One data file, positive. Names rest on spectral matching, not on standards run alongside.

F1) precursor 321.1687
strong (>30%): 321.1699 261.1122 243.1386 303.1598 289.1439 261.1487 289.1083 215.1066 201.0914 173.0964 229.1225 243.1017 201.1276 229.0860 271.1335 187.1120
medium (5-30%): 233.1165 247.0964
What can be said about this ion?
Fragments: 303.1598 C18H23O4+, 261.1122 C15H17O4+, 243.1386 C16H19O2+. The ion is C18H25O5+. Estimated probability 0.99. RT = 274 s

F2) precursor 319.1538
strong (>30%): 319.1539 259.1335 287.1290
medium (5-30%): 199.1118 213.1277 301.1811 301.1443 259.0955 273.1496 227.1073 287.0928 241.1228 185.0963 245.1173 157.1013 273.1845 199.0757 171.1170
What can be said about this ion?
Assigned ions: 301.1443 C18H21O4+, 287.1290 C17H19O4+, 273.1496 C17H21O3+, 259.1335 C16H19O3+, 213.1277 C15H17O+, 199.1118 C14H15O+. The ion is C18H23O5+. Estimated probability 1.00. RT = 276 s

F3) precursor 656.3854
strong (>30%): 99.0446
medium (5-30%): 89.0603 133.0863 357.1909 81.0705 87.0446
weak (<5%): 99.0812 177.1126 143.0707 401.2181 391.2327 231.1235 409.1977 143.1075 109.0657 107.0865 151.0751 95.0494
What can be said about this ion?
Fragment formulas: 357.1909 C18H29O7+, 133.0863 C6H13O3+, 99.0446 C5H7O2+, 89.0603 C4H9O2+, 87.0446 C4H7O2+, 81.0705 C6H9+. Likely formula C30H54O14 ([M+NH4]+, ion C30H58NO14+). Likely class: Carboxylic acids and derivatives. Estimated probability 0.99. RT = 281 s

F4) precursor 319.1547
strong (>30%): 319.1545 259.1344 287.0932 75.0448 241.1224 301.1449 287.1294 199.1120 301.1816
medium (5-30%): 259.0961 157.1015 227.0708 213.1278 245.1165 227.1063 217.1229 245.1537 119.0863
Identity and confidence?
Main product ions: 301.1449 C18H21O4+, 287.1294 C17H19O4+, 259.1344 C16H19O3+, 241.1224 C16H17O2+, 199.1120 C14H15O+, 75.0448 C3H7O2+. The ion is C18H23O5+. Estimated probability 1.00. RT = 282 s

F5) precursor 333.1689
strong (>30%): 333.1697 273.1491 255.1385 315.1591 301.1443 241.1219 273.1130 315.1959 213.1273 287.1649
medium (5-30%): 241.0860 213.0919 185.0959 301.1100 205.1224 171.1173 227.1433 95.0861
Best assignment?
The ion is C19H25O5+. Estimated probability 1.00. RT = 284 s

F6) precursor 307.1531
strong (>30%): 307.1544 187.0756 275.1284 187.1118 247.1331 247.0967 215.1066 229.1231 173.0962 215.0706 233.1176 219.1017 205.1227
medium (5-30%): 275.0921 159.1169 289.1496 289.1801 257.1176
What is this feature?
Fragment formulas: 275.1284 C16H19O4+, 247.1331 C15H19O3+, 247.0967 C14H15O4+, 229.1231 C15H17O2+, 187.1118 C13H15O+, 187.0756 C12H11O2+. The ion is C17H23O5+. Estimated probability 1.00. RT = 285 s

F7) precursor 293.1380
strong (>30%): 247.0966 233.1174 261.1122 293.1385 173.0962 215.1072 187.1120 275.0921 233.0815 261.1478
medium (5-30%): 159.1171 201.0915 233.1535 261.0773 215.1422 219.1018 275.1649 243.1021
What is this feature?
Assigned ions: 261.1122 C15H17O4+, 247.0966 C14H15O4+, 233.1174 C14H17O3+, 215.1072 C14H15O2+, 187.1120 C13H15O+, 173.0962 C12H13O+. The ion is C16H21O5+. Estimated probability 1.00. RT = 285 s

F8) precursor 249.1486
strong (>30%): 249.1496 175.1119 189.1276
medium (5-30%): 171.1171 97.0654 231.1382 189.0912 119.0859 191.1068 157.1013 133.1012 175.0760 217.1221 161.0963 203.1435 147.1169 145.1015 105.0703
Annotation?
The ion is C15H21O3+. Estimated probability 1.00. RT = 285 s

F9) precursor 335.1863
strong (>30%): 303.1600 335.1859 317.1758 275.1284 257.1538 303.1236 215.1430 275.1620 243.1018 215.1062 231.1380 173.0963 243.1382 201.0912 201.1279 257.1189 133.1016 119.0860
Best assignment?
Assigned ions: 317.1758 C19H25O4+, 303.1600 C18H23O4+, 275.1284 C16H19O4+, 257.1538 C17H21O2+. The ion is C19H27O5+. Estimated probability 1.00. RT = 286 s

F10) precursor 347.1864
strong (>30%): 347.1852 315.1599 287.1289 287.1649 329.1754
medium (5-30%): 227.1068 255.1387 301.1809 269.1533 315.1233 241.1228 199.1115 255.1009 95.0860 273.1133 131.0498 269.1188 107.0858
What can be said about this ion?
Assigned ions: 329.1754 C20H25O4+, 315.1599 C19H23O4+, 287.1649 C18H23O3+, 287.1289 C17H19O4+. The ion is C20H27O5+. Estimated probability 1.00. RT = 286 s

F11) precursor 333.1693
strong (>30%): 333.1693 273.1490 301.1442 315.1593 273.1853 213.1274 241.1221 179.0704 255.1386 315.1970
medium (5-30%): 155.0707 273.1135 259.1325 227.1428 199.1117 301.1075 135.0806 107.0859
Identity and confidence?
Fragment formulas: 315.1593 C19H23O4+, 301.1442 C18H21O4+, 273.1490 C17H21O3+, 213.1274 C15H17O+. The ion is C19H25O5+. Estimated probability 0.99. RT = 292 s.
Candidates, with the chance of each: Gibberellin A4, C=C1CC23CC1CCC2C12CCC(O)C(C)(C(=O)O1)C2C3C(=O)O as [M+H]+, p=6%; COC(=O)C1=C(C(=O)OC)C2C(C)(C)C1CC13OC21C1CCC3C1 as [M+H]+, p=5%; COC(=O)C=C1C(C(OC)OC)=CC2OC(=O)C3(C)CCCC1(C)C23 as [M+H-H2O]+, p=3%; not listed, p=86%

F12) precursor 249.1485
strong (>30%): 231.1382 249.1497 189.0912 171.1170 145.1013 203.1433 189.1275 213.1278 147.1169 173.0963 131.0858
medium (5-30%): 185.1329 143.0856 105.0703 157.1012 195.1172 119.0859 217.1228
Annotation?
Fragment formulas: 231.1382 C15H19O2+, 189.0912 C12H13O2+, 171.1170 C13H15+. The ion is C15H21O3+. Estimated probability 1.00. RT = 293 s

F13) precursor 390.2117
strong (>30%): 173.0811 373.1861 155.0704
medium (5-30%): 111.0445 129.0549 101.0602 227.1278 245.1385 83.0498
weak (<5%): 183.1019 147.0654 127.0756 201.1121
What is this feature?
Assigned ions: 373.1861 C18H29O8+, 173.0811 C8H13O4+, 155.0704 C8H11O3+, 111.0445 C6H7O2+. Likely formula C18H28O8 ([M+NH4]+, ion C18H32NO8+). Likely class: Carboxylic acids and derivatives. Estimated probability 1.00. RT = 294 s.
Candidates for C18H28O8 [M+NH4]+, with the chance of each: O=C1CCCCC(=O)OCCOC(=O)CCCCC(=O)OCCCCO1 (in silico), p=11%; not listed, p=89%

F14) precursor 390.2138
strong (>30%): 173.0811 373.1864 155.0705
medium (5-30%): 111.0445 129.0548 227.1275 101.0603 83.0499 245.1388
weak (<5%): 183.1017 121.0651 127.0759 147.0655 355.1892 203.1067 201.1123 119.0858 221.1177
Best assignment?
Fragment formulas: 373.1864 C18H29O8+, 173.0811 C8H13O4+, 155.0705 C8H11O3+. Likely formula C18H28O8 ([M+NH4]+, ion C18H32NO8+). Estimated probability 0.99. RT = 295 s.
Candidates for C18H28O8 [M+NH4]+, with the chance of each: O=C1CCCCC(=O)OCCOC(=O)CCCCC(=O)OCCCCO1 (in silico), p=11%; not listed, p=89%

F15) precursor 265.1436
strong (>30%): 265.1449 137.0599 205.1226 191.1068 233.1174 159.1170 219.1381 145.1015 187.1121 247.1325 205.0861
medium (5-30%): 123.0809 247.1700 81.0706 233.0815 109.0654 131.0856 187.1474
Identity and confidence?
Fragments: 205.1226 C13H17O2+, 191.1068 C12H15O2+, 137.0599 C8H9O2+. The ion is C15H21O4+. Estimated probability 1.00. RT = 295 s

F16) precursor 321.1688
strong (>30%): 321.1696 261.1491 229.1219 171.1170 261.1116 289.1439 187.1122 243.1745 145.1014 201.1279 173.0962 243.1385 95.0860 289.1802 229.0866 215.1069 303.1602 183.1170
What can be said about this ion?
Main product ions: 261.1491 C16H21O3+, 171.1170 C13H15+. The ion is C18H25O5+. Estimated probability 0.99. RT = 301 s

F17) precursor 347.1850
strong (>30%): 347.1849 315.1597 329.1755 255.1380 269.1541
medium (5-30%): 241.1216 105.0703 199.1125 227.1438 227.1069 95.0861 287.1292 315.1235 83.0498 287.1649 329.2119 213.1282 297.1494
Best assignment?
Main product ions: 329.1755 C20H25O4+, 315.1597 C19H23O4+, 255.1380 C17H19O2+. The ion is C20H27O5+. Estimated probability 0.99. RT = 302 s

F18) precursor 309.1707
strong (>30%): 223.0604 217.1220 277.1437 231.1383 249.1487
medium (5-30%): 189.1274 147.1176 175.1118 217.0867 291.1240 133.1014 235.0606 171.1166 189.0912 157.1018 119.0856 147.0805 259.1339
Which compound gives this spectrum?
Assigned ions: 277.1437 C16H21O4+, 249.1487 C15H21O3+, 231.1383 C15H19O2+, 223.0604 C11H11O5+, 189.1274 C13H17O+, 147.1176 C11H15+. The ion is C17H25O5+. Estimated probability 1.00. RT = 305 s

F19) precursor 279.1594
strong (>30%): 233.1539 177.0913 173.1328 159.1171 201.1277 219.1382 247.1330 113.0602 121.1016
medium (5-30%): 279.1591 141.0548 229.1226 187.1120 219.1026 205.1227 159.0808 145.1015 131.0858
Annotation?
Peaks explained: 233.1539 C15H21O2+, 219.1382 C14H19O2+, 201.1277 C14H17O+, 177.0913 C11H13O2+, 173.1328 C13H17+, 159.1171 C12H15+. Likely formula C16H22O4 ([M+H]+, ion C16H23O4+). Estimated probability 0.87. RT = 306 s

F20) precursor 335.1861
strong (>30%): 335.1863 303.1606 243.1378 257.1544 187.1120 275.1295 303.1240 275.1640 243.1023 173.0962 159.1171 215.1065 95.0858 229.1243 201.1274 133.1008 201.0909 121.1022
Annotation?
Main product ions: 303.1606 C18H23O4+, 257.1544 C17H21O2+. The ion is C19H27O5+. Estimated probability 1.00. RT = 306 s

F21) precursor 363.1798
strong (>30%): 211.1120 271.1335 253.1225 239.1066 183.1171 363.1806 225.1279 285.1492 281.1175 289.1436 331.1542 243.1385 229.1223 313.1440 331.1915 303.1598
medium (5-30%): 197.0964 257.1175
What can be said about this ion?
Peaks explained: 271.1335 C17H19O3+, 211.1120 C15H15O+. Likely formula C20H26O6 ([M+H]+, ion C20H27O6+). Estimated probability 0.81. RT = 307 s

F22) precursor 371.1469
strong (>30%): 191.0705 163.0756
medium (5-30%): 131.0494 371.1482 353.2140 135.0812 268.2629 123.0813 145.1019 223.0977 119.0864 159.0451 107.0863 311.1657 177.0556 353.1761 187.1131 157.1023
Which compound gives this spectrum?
The ion is C19H24NaO6+. This ion alone may not settle the call. Estimated probability 0.95. RT = 308 s

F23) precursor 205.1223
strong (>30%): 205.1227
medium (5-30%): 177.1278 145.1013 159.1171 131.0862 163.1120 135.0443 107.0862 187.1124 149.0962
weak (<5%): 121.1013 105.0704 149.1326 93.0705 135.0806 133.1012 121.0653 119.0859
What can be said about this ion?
Assigned ions: 177.1278 C12H17O+, 159.1171 C12H15+, 145.1013 C11H13+, 131.0862 C10H11+. The ion is C13H17O2+. Estimated probability 1.00. RT = 308 s

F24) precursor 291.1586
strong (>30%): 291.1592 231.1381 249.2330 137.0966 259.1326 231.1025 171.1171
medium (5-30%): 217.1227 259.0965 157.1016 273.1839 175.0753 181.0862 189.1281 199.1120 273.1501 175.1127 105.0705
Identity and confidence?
Peaks explained: 231.1381 C15H19O2+, 231.1025 C14H15O3+, 171.1171 C13H15+, 137.0966 C9H13O+. The ion is C17H23O4+. Estimated probability 1.00. RT = 312 s

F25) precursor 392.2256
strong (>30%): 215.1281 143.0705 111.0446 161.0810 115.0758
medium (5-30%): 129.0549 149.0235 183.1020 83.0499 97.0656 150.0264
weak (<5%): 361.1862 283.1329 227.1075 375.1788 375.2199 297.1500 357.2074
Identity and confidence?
Peaks explained: 215.1281 C11H19O4+, 161.0810 C7H13O4+, 143.0705 C7H11O3+, 111.0446 C6H7O2+. Likely formula C18H30O8 ([M+NH4]+, ion C18H34NO8+). Estimated probability 0.98. RT = 314 s.
Candidates for C18H30O8 [M+NH4]+, with the chance of each: COC(=O)CCCCC(=O)OCCCCOC(=O)CCCCC(=O)OC, p=31%; not listed, p=69%

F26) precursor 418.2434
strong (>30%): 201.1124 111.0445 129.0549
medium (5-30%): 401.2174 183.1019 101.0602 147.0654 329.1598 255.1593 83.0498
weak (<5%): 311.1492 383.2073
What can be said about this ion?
Assigned ions: 201.1124 C10H17O4+, 129.0549 C6H9O3+, 111.0445 C6H7O2+. Level 3: C20H32O8 | [M+NH4]+ | (AA-BD)2 cylic or isomer | O=C1CCCCC(=O)OCCCCOC(=O)CCCCC(=O)OCCCCO1. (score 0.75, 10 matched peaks). RT = 315 s

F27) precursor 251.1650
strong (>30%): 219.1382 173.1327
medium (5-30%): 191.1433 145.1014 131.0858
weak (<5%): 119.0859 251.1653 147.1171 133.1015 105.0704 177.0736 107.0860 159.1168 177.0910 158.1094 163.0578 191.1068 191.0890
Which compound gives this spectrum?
Assigned ions: 219.1382 C14H19O2+, 191.1433 C13H19O+, 173.1327 C13H17+, 145.1014 C11H13+, 131.0858 C10H11+. Likely formula C15H22O3 ([M+H]+, ion C15H23O3+). Estimated probability 0.96. RT = 320 s.
Candidates for C15H22O3 [M+H]+, with the chance of each: C=C1C2CCC(C)(C)C1CCC(=O)C2C(=O)OC, p=6%; 3-(2-adamantyl)-2-(methoxymethyl)prop-2-enoic acid, COCC(=CC1C2CC3CC(C2)CC1C3)C(=O)O, p=4%; not listed, p=90%

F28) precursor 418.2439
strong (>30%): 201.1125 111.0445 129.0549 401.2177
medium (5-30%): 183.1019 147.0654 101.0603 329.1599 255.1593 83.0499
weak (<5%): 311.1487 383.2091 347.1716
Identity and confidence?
The precursor loses H3N (ammonia) to 401.2177. [M+NH4]+ of C20H32O8. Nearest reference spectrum (AA-BD)2 cylic, O=C1CCCCC(=O)OCCCCOC(=O)CCCCC(=O)OCCCCO1; the fit is partial, so an isomer is as likely. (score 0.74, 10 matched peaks). RT = 321 s

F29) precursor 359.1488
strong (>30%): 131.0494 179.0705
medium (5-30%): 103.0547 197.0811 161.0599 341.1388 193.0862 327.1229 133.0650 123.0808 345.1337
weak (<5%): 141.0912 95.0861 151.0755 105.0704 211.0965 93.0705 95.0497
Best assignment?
Assigned ions: 179.0705 C10H11O3+, 131.0494 C9H7O+. Likely formula C20H22O6 ([M+H]+, ion C20H23O6+). Estimated probability 0.86. RT = 322 s

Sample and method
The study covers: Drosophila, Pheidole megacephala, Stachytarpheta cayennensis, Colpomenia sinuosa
MS platform: Q Exactive
Preparation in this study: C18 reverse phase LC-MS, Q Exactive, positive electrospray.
Sample metadata: method: C18 reverse phase, positive mode, Q Exactive; latitude and longitude as deposited: 21.62 N, 158.01 W; extract: methanol (100%); material: seawater dissolved organic matter
Dataset: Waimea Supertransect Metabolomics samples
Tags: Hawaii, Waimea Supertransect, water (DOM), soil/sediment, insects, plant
